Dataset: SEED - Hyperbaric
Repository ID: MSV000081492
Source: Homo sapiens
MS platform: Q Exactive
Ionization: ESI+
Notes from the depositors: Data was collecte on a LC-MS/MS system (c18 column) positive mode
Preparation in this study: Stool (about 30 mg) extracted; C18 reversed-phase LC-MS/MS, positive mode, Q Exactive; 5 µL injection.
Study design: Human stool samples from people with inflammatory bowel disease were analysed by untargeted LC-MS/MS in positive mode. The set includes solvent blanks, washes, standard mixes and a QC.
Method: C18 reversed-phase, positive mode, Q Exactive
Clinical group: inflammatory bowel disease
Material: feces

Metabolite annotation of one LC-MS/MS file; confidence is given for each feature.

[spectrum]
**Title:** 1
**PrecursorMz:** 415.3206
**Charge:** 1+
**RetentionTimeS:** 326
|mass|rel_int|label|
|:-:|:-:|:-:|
|119.086|999|C9H11+|
|397.310|523|C27H41O2+ (loss of H2O)|
|415.322|346|precursor|
|289.216|188|C19H29O2+|
|107.085|167|C8H11+|
|145.101|162|C11H13+|
|95.086|136|C7H11+|
|147.117|128|C11H15+|
|159.117|110|C12H15+|
|109.101|109|C8H13+|
|133.101|95|C10H13+|
|81.070|94|C6H9+|
|161.133|91|C12H17+|
|173.132|83|C13H17+|
|97.101|78|C7H13+|
|398.314|71||
|213.163|66||
|135.117|66|C10H15+|
Composition C27H43O3+; not identified further. (p = 1.00)

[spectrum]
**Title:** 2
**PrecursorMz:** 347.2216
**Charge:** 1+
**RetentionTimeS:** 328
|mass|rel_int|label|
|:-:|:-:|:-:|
|165.091|999|C10H13O2+|
|203.107|472|C13H15O2+|
|329.211|278|C21H29O3+ (loss of H2O)|
|311.200|171|C21H27O2+ (loss of 2 H2O)|
|347.222|141|precursor|
|205.122|123|C13H17O2+|
|177.091|121|C11H13O2+|
|217.123|118|C14H17O2+|
|177.127|111|C12H17O+|
|149.096|111|C10H13O+|
|113.060|107|C6H9O2+|
|123.055|95||
|81.070|89|C6H9+|
|191.107|84|C12H15O2+|
|159.117|83|C12H15+|
|107.086|81|C8H11+|
|189.091|77|C12H13O2+|
|95.086|77|C7H11+|
Composition C21H31O4+; not identified further. Possibly formed in the source. (p = 1.00)

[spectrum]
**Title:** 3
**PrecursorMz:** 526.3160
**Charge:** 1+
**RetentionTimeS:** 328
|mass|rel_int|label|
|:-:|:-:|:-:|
|337.252|999|C24H33O+|
|508.306|886|C31H42NO5+ (loss of H2O)|
|355.264|627|C24H35O2+|
|136.039|453|C7H6NO2+|
|490.296|448|C31H40NO4+ (loss of 2 H2O)|
|236.092|414|C12H14NO4+|
|159.117|367|C12H15+|
|161.133|356|C12H17+|
|147.117|340|C11H15+|
|319.241|335|C24H31+|
|199.148|318|C15H19+|
|218.081|253|C12H12NO3+|
|133.101|223|C10H13+|
|119.086|223|C9H11+|
|95.086|217|C7H11+|
|93.070|210|C7H9+|
|154.050|210|C7H8NO3+|
|526.319|210|precursor|
Tentative composition C31H44NO6+. (p = 0.80)

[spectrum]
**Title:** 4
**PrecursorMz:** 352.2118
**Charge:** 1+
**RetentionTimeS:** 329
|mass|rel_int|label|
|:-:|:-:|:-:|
|334.201|999|C19H28NO4+ (loss of H2O)|
|154.050|445|C7H8NO3+|
|136.039|293|C7H6NO2+|
|152.034|163|C7H6NO3+|
|97.101|119|C7H13+|
|163.148|114|C12H19+|
|83.086|109|C6H11+|
|335.205|93||
|95.085|85|C7H11+|
|316.191|71|C19H26NO3+ (loss of 2 H2O)|
|121.101|45|C9H13+|
|69.070|45|C5H9+|
|97.065|43|C6H9O+|
|107.086|41|C8H11+|
|181.159|38||
|55.055|36||
|180.029|32||
|90.977|28||
Likely formula C19H29NO5 ([M+H]+, ion C19H30NO5+). Class: Benzene and substituted derivatives. (p = 0.99).
Candidates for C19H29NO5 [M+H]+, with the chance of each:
- CCCCCCCCCC(O)CC(=O)Nc1ccc(O)c(C(=O)O)c1 (in silico) 10%
- CCCCCCCC(O)CCCC(=O)Nc1ccc(O)c(C(=O)O)c1 (in silico) 6%
- O=C(CCCCCCCCCCCO)Nc1ccc(O)c(C(=O)O)c1 (in silico) 5%
- other 79%

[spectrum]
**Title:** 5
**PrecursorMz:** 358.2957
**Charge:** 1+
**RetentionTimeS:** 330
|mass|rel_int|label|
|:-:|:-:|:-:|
|85.029|999|C4H5O2+|
|358.295|466|precursor|
|299.221|110|C17H31O4+ (loss of C3H9N)|
|60.081|98|C3H10N+|
|197.190|61|C13H25O+|
|95.086|33||
|90.977|26||
|144.102|23||
Lipid: CAR 13:0 (C20H39NO4, [M+H]+).

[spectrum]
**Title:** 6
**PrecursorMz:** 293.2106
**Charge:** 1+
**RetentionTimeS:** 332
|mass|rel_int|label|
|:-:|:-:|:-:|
|151.112|999|C10H15O+|
|293.210|421|precursor|
|95.049|131|C6H7O+|
|99.081|75|C6H11O+|
|275.200|69|C18H27O2+ (loss of H2O)|
|177.127|67|C12H17O+|
|95.086|59|C7H11+|
|109.101|55|C8H13+|
|101.060|55|C5H9O2+|
|131.085|53|C10H11+|
|67.055|49|C5H7+|
|71.086|45|C5H11+|
|163.111|44|C11H15O+|
|223.133|42|C13H19O3+ (loss of C5H10)|
|93.070|41|C7H9+|
|81.070|41|C6H9+|
|81.033|39||
|141.091|39||
Composition C18H29O3+; not identified further. (p = 1.00)

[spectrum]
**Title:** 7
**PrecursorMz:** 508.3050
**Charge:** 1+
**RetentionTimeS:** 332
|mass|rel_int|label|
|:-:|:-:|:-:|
|508.307|999|precursor|
|337.253|207|C24H33O+|
|490.294|196|C31H40NO4+ (loss of H2O)|
|159.118|178|C12H15+|
|147.116|160|C11H15+|
|136.040|160|C7H6NO2+|
|119.086|158|C9H11+|
|133.101|156|C10H13+|
|236.092|151|C12H14NO4+|
|161.133|146|C12H17+|
|81.070|140|C6H9+|
|107.086|137|C8H11+|
|199.149|134|C15H19+|
|145.101|127|C11H13+|
|121.101|119|C9H13+|
|95.086|113|C7H11+|
|189.128|110|C13H17O+|
|355.264|106|C24H35O2+|
Composition C31H42NO5+; not identified further. Class: Steroids and steroid derivatives. (p = 0.92)

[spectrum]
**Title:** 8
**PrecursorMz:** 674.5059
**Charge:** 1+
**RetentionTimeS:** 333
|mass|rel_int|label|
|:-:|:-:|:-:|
|59.050|999|C3H7O+|
|117.091|337|C6H13O2+|
|175.133|148|C9H19O3+|
|57.034|124|C3H5O+|
|89.060|94|C4H9O2+|
|115.075|51|C6H11O2+|
|87.044|30||
|161.938|25||
|233.175|24||
|203.123|23||
|588.080|21||
PPG (11), CC(O)COC(C)COC(C)COC(C)COC(C)COC(C)COC(C)COC(C)COC(C)COC(C)COC(C)CO; C33H68O12, [M+NH4]+. No standard was run. Class: Organooxygen compounds. (p = 0.93).
Candidates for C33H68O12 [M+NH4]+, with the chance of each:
- PPG (11), CC(O)COC(C)COC(C)COC(C)COC(C)COC(C)COC(C)COC(C)COC(C)COC(C)COC(C)CO 93%
- other 7%

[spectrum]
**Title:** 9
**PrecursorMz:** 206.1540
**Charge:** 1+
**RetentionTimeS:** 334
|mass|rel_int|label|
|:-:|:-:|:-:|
|188.143|999|C13H18N+ (loss of H2O)|
|206.154|415|precursor|
|146.096|259|C10H12N+ (loss of C3H8O)|
|95.049|182|C6H7O+|
|99.044|174||
|132.081|174|C9H10N+ (loss of C4H10O)|
|93.058|136|C6H7N+•|
|155.071|121||
|118.065|115|C8H8N+ (loss of C5H12O)|
|115.964|102||
|165.113|98||
|113.964|97||
|116.053|63||
|104.049|61|C7H6N+|
|159.105|55||
|94.065|50|C6H8N+|
|125.060|48||
|120.081|45|C8H10N+ (loss of C5H10O)|
Likely formula C13H19NO ([M+H]+, ion C13H20NO+). (p = 0.92)

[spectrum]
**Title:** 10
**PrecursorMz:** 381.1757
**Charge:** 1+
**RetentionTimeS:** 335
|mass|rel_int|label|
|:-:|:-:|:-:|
|155.070|999|C8H11O3+|
|99.044|417|C5H7O2+|
|95.049|233|C6H7O+|
|141.054|192|C7H9O3+|
|363.305|160||
|127.075|91|C7H11O2+|
|125.059|82|C7H9O2+|
|145.101|76|C11H13+|
|109.028|75|C6H5O2+|
|85.029|75|C4H5O2+|
|251.179|74||
|75.044|70|C3H7O2+|
|169.101|67|C13H13+|
|83.086|60|C6H11+|
|159.065|59|C7H11O4+|
|173.081|54|C8H13O4+|
|81.070|53|C6H9+|
|147.117|51|C11H15+|
Composition C16H29O10+; not identified further. (p = 0.98).
Candidates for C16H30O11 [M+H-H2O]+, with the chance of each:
- COCC1OC(OC2C(COC)OC(O)C(OC)C2O)C(OC)C(O)C1O 30%
- COCC1OC(OC2C(COC)OC(O)C(O)C2OC)C(O)C(OC)C1O 12%
- other 58%

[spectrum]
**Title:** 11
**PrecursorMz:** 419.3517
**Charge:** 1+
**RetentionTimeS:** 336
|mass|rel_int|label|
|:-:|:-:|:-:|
|383.331|999|C27H43O+ (loss of 2 H2O)|
|81.070|565|C6H9+|
|109.101|431|C8H13+|
|95.085|361|C7H11+|
|255.211|341||
|85.065|310|C5H9O+|
|135.117|288|C10H15+|
|121.101|280|C9H13+|
|401.342|272|C27H45O2+ (loss of H2O)|
|107.086|266|C8H11+|
|201.164|228|C15H21+|
|149.132|225|C11H17+|
|163.149|224|C12H19+|
|161.133|218|C12H17+|
|123.117|212|C9H15+|
|215.180|204|C16H23+|
|283.241|198||
|175.148|194|C13H19+|
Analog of Panaxadiol (CC1(C)CCCC(C)(C2CCC3(C)C2C(O)CC2C4(C)CCC(O)C(C)(C)C4CCC23C)O1); mass difference -42.0470, -C3H6. Likely C27H46O3, observed as [M+H]+. The formula is firmer than the structure.

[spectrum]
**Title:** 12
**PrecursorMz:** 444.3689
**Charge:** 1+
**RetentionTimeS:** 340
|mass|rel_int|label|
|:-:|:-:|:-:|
|165.091|999|C10H13O2+|
|85.029|844|C4H5O2+|
|444.369|436|precursor|
|166.095|174||
|60.081|116|C3H10N+|
|81.070|75|C6H9+|
|367.283|67|C22H39O4+ (loss of C3H11NO)|
|109.101|55|C8H13+|
|205.122|29||
|144.102|21||
|265.253|21||
Lipid: CAR 18:0;O (C25H49NO5, [M+H]+). The places of the oxygens and of any double bond are not determined.

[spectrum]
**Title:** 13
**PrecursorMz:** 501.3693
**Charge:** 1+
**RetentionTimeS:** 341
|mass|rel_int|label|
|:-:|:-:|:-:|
|448.321|999|C30H42NO2+ (loss of 2 H2O + NH3)|
|466.332|420|C30H44NO3+ (loss of H2O + NH3)|
|339.269|315|C24H35O+|
|192.102|257|C11H14NO2+|
|110.060|206|C6H8NO+|
|449.326|200||
|175.148|183|C13H19+|
|321.257|129|C24H33+|
|201.164|128|C15H21+|
|161.132|126|C12H17+|
|107.967|118||
|215.180|111|C16H23+|
|177.128|102|C12H17O+|
|149.133|92|C11H17+|
|147.117|88|C11H15+|
|121.101|85|C9H13+|
|272.165|77|C17H22NO2+|
|133.101|76|C10H13+|
Tentative composition C30H49N2O4+. (p = 0.56)

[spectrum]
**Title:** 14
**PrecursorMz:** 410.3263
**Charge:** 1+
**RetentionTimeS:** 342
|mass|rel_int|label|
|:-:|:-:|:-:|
|357.279|999|C24H37O2+ (loss of 2 H2O + NH3)|
|358.282|126||
|339.268|120|C24H35O+ (loss of H9NO3)|
|215.180|110|C16H23+|
|135.117|100|C10H15+|
|81.070|74|C6H9+|
|161.133|73|C12H17+|
|175.148|73|C13H19+|
|149.133|72|C11H17+|
|321.258|68|C24H33+ (loss of H11NO4)|
|147.117|66|C11H15+|
|95.086|66|C7H11+|
|221.154|65|C14H21O2+|
|195.138|64|C12H19O2+|
|121.101|64|C9H13+|
|247.169|62||
|229.195|58||
|243.211|58||
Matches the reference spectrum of Deoxycholic acid. Formula C24H40O4, ion [M+NH4]+, structure CC(CCC(=O)O)C1CCC2C3CCC4CC(O)CCC4(C)C3CC(O)C12C. The spectrum does not separate it from ChenoDeoxyCholic acid (CC(CCC(=O)O)C1CCC2C3C(O)CC4CC(O)CCC4(C)C3CCC12C). (Steroids and steroid derivatives)

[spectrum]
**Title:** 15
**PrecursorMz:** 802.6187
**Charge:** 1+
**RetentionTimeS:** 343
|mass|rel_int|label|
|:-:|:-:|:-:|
|357.279|999|C24H37O2+|
|339.268|121|C24H35O+|
|358.283|116||
|375.290|68|C24H39O3+|
|410.326|56|C24H44NO4+|
|215.180|47|C16H23+|
|321.257|39||
|195.138|35||
|243.211|32||
|221.154|31||
|229.195|30||
|247.169|29||
|189.164|28||
|135.117|27||
|175.148|27||
|181.122|24||
|147.117|23||
|149.133|23||
Composition C48H84NO8+; not identified further. This ion alone may not settle the call. (p = 0.97)

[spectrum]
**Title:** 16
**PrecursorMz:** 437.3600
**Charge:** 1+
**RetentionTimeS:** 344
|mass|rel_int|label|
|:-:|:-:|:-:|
|401.342|999|C27H45O2+ (loss of 2 H2O)|
|367.300|731|C26H39O+ (loss of CH10O3)|
|95.086|481|C7H11+|
|81.070|431|C6H9+|
|109.101|393|C8H13+|
|149.133|387|C11H17+|
|161.133|358|C12H17+|
|385.311|354|C26H41O2+ (loss of CH8O2)|
|135.117|334|C10H15+|
|147.116|329|C11H15+|
|201.164|287|C15H21+|
|215.179|283|C16H23+|
|383.330|254|C27H43O+ (loss of 3 H2O)|
|121.102|251|C9H13+|
|349.290|239|C26H37+ (loss of CH12O4)|
|133.101|227|C10H13+|
|107.086|216|C8H11+|
|203.180|215|C15H23+|
Likely formula C27H48O4 ([M+H]+, ion C27H49O4+). Class: Steroids and steroid derivatives. (p = 0.98)

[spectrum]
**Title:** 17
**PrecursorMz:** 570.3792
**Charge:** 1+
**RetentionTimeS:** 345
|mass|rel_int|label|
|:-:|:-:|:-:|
|180.102|999|C10H14NO2+|
|196.097|569|C10H14NO3+|
|120.081|519|C8H10N+|
|337.254|483|C24H33O+|
|136.076|382|C8H10NO+|
|155.070|344|C8H11O3+|
|179.070|277|C10H11O3+|
|516.350|212||
|319.242|184|C24H31+|
|121.065|91|C8H9O+|
|213.163|84|C16H21+|
|321.258|81|C24H33+|
|159.117|78|C12H15+|
|209.132|78|C16H17+|
|95.085|71|C7H11+|
|534.356|69||
|107.086|61|C8H11+|
|227.180|58|C17H23+|
Likely formula C34H51NO6 ([M+H]+, ion C34H52NO6+). Class: Steroids and steroid derivatives. (p = 0.94).
Candidates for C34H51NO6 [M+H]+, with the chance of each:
- COC(=O)C(Cc1ccccc1)NC(=O)CCC(C)C1CCC2C3C(O)CC4CC(O)CCC4(C)C3CC(O)C12C 51%
- other 49%

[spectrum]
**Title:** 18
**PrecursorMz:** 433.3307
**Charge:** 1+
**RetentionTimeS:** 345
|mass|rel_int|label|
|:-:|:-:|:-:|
|397.310|999|C27H41O2+ (loss of 2 H2O)|
|136.039|344||
|81.070|221|C6H9+|
|95.086|169|C7H11+|
|398.312|163||
|213.164|162|C16H21+|
|121.101|139|C9H13+|
|145.101|138|C11H13+|
|147.117|133|C11H15+|
|159.117|128|C12H15+|
|119.085|128|C9H11+|
|161.132|121|C12H17+|
|279.232|120|C18H31O2+|
|97.101|112|C7H13+|
|109.101|111|C8H13+|
|107.086|109|C8H11+|
|93.070|104|C7H9+|
|105.070|103|C8H9+|
Composition C27H45O4+; not identified further. Class: Steroids and steroid derivatives. (p = 1.00).
Candidates, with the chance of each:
- 3beta,4beta-dihydroxycholest-5-en-26-oate, CC(CCCC(C)C1CCC2C3CC=C4C(O)C(O)CCC4(C)C3CCC12C)C(=O)O as [M+H]+ 5%
- trihydroxycholestanoic acid, CC(CCCC(C)C1CCC2C3C(O)CC4CC(O)CCC4(C)C3CC(O)C12C)C(=O)O as [M+H-H2O]+ 4%
- CC(CCCC(C)C1CC(O)C2C3C(O)CC4CC(O)CCC4(C)C3CCC12C)C(=O)O as [M+H-H2O]+ 3%
- CC(CCCC(C)C1C(O)CC2C3C(O)CC4CC(O)CCC4(C)C3CCC21C)C(=O)O as [M+H-H2O]+ 3%
- other 85%

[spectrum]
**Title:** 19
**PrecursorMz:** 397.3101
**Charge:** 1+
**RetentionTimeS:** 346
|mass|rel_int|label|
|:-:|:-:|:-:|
|397.310|999|precursor|
|145.101|194|C11H13+|
|159.117|155|C12H15+|
|213.164|155|C16H21+|
|107.086|131|C8H11+|
|133.101|120|C10H13+|
|95.085|120|C7H11+|
|147.117|117|C11H15+|
|81.070|115|C6H9+|
|97.101|112|C7H13+|
|241.195|108|C18H25+|
|119.086|102|C9H11+|
|227.180|93|C17H23+|
|161.133|86|C12H17+|
|255.210|81|C19H27+|
|93.070|81|C7H9+|
|105.070|80|C8H9+|
|109.101|74|C8H13+|
Composition C27H41O2+; not identified further. Class: Steroids and steroid derivatives. Possibly formed in the source. (p = 1.00) Co-elutes with 18, which gives this ion as a fragment: possibly formed in the source.

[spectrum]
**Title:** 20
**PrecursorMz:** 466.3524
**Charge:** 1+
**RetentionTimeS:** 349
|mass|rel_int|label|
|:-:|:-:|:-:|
|413.305|999|C27H41O3+ (loss of 2 H2O + NH3)|
|395.295|664|C27H39O2+ (loss of H9NO3)|
|414.309|158||
|396.297|106||
|466.356|86|precursor|
|145.101|67|C11H13+|
|95.085|66|C7H11+|
|81.070|64|C6H9+|
|107.085|57|C8H11+|
|159.117|57|C12H15+|
|109.101|57|C8H13+|
|161.132|45|C12H17+|
|269.190|30||
|215.178|28||
|173.132|27||
|187.149|26||
|121.101|25||
|201.163|24||
Composition C27H48NO5+; not identified further. Class: Steroids and steroid derivatives. (p = 1.00)

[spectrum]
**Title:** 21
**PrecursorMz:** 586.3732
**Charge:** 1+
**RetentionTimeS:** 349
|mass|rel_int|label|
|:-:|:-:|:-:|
|532.342|999|C34H46NO4+ (loss of 3 H2O)|
|145.101|688|C11H13+|
|159.117|561|C12H15+|
|379.299|491|C27H39O+|
|278.138|380|C15H20NO4+|
|253.195|367|C19H25+|
|227.179|291|C17H23+|
|171.117|284|C13H15+|
|213.164|259|C16H21+|
|136.039|238|C7H6NO2+|
|109.101|228|C8H13+|
|241.195|226|C18H25+|
|107.086|216|C8H11+|
|95.085|204|C7H11+|
|81.070|195|C6H9+|
|161.133|177|C12H17+|
|199.148|171|C15H19+|
|201.164|169|C15H21+|
Likely formula C34H51NO7 ([M+H]+, ion C34H52NO7+). (p = 0.95)

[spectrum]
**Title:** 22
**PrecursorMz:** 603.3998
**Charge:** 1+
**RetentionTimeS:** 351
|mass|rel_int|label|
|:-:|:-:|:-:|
|532.342|999|C34H46NO4+ (loss of H9NO3)|
|145.101|429|C11H13+|
|379.300|410|C27H39O+|
|159.117|352|C12H15+|
|278.138|333|C15H20NO4+|
|550.353|270|C34H48NO5+ (loss of 2 H2O + NH3)|
|253.195|243|C19H25+|
|533.344|205||
|213.164|194|C16H21+|
|227.179|193|C17H23+|
|241.195|160|C18H25+|
|136.039|150|C7H6NO2+|
|107.086|148|C8H11+|
|171.117|147|C13H15+|
|199.148|142|C15H19+|
|81.070|121|C6H9+|
|255.210|115|C19H27+|
|133.101|108|C10H13+|
Likely formula C34H51NO7 ([M+NH4]+, ion C34H55N2O7+). (p = 0.91).
Candidates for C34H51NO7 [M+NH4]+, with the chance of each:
- Cc1ccc(OC(=O)C(C)CCCC(C)C2CCC3C4C(O)CC5CC(O)CCC5(C)C4CC(O)C23C)c([N+](=O)[O-])c1 (in silico) 8%
- CC(CCCC(C)C1CCC2C3C(O)CC4CC(O)CCC4(C)C3CC(O)C12C)C(=O)Nc1ccc(O)c(C(=O)O)c1 (in silico) 3%
- other 89%

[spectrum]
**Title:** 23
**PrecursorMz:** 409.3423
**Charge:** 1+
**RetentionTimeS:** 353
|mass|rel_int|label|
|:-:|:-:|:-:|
|84.081|999|C5H10N+|
|409.342|188|precursor|
|130.086|136|C6H12NO2+|
|81.070|73|C6H9+|
|147.113|34||
|346.309|32||
|155.070|23||
|121.101|21||
Likely formula C24H44N2O3 ([M+H]+, ion C24H45N2O3+). Class: Carboxylic acids and derivatives. (p = 0.99)

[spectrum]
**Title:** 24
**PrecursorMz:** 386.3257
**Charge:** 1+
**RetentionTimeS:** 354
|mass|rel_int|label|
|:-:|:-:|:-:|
|85.028|999|C4H5O2+|
|386.326|552|precursor|
|327.252|102|C19H35O4+ (loss of C3H9N)|
|60.081|96|C3H10N+|
|111.117|29||
|95.086|26||
[M+H]+ of CAR 15:0, C22H43NO4 (rule-based lipid annotation). Branching and the place of the chain on the backbone are not determined.

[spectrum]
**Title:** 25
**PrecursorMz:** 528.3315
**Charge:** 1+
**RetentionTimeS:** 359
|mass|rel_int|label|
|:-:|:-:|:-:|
|492.311|999|C31H42NO4+ (loss of 2 H2O)|
|339.268|393|C24H35O+|
|236.092|253|C12H14NO4+|
|321.257|220|C24H33+|
|215.180|172|C16H23+|
|135.117|169|C10H15+|
|493.315|143||
|161.133|140|C12H17+|
|149.133|136|C11H17+|
|121.101|132|C9H13+|
|107.086|131|C8H11+|
|147.117|131|C11H15+|
|211.148|119|C16H19+|
|229.159|107|C16H21O+|
|201.164|105|C15H21+|
|109.101|101|C8H13+|
|177.128|100|C12H17O+|
|133.101|99|C10H13+|
Likely formula C31H45NO6 ([M+H]+, ion C31H46NO6+). Class: Steroids and steroid derivatives. (p = 0.89).
Candidates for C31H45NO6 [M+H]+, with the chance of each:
- CC(CCC(=O)Nc1ccc(O)c(C(=O)O)c1)C1CCC2C3CCC4CC(O)CCC4(C)C3CC(O)C12C (in silico) 15%
- CC(CCC(=O)Nc1ccc(O)c(C(=O)O)c1)C1CCC2C3C(O)CC4CC(O)CCC4(C)C3CCC12C 6%
- other 79%

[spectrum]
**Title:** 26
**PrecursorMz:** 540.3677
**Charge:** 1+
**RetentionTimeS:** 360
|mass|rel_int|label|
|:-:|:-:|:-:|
|166.086|999|C9H12NO2+|
|120.081|784|C8H10N+|
|504.347|423|C33H46NO3+ (loss of 2 H2O)|
|339.268|331|C24H35O+|
|321.258|226|C24H33+|
|505.352|119||
|215.180|98|C16H23+|
|133.101|82|C10H13+|
|135.117|79|C10H15+|
|107.086|45|C8H11+|
|149.132|43|C11H17+|
|201.164|41|C15H21+|
|167.090|40||
|200.953|39||
|64.978|39||
|81.070|39||
|95.086|37||
|211.149|36||
Phenylalanine conjugated chenodeoxycholic acid, CC(CCC(=O)NC(Cc1ccccc1)C(=O)O)C1CCC2C3C(O)CC4CC(O)CCC4(C)C3CCC12C or a close isomer (C33H49NO5, [M+H]+). (p = 0.95).
Candidates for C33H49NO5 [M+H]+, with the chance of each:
- Phe-DCA, CC(CCC(=O)NC(Cc1ccccc1)C(=O)O)C1CCC2C3CCC4CC(O)CCC4(C)C3CC(O)C12C 30%
- Phenylalanine conjugated chenodeoxycholic acid, CC(CCC(=O)NC(Cc1ccccc1)C(=O)O)C1CCC2C3C(O)CC4CC(O)CCC4(C)C3CCC12C 5%
- other 65%

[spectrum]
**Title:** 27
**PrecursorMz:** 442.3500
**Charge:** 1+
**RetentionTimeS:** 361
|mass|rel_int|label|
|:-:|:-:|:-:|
|85.028|999|C4H5O2+|
|442.352|599|precursor|
|165.091|266|C10H13O2+|
|60.081|122|C3H10N+|
|145.049|63|C6H9O4+|
|95.085|51|C7H11+|
|81.070|49|C6H9+|
|144.102|44|C7H14NO2+|
|69.070|44|C5H9+|
|83.086|38||
|109.101|33||
|90.977|32||
|97.101|26||
|103.039|24||
|205.123|24||
Lipid CAR 18:1;O (C25H47NO5, [M+H]+); chains and positions are not fixed. (p = 0.92)

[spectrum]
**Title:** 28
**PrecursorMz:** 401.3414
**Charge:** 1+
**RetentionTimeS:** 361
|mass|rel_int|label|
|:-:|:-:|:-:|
|283.242|999|C21H31+|
|365.320|784|C27H41+ (loss of 2 H2O)|
|383.332|779|C27H43O+ (loss of H2O)|
|253.195|442||
|109.101|339|C8H13+|
|120.065|298||
|95.085|288|C7H11+|
|129.988|257||
|235.097|242||
|213.164|239|C16H21+|
|57.070|238|C4H9+|
|81.070|237|C6H9+|
|281.226|228||
|365.282|214||
|159.116|206|C12H15+|
|127.112|206|C8H15O+|
|201.164|204|C15H21+|
|69.070|141|C5H9+|
Composition C27H45O2+; not identified further. Class: Steroids and steroid derivatives. (p = 0.99)

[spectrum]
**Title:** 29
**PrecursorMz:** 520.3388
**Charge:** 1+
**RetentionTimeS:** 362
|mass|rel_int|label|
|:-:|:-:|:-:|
|184.073|999|C5H15NO4P+|
|104.107|779|C5H14NO+|
|86.097|182|C5H12N+|
|520.342|124|precursor|
|502.331|43||
|125.000|42|C2H6O4P+|
|60.081|41|C3H10N+|
|207.062|24||
|81.070|24||
LPC 18:2, C26H50NO7P, [M+H]+; lysophosphatidylcholine by its class-specific fragments.
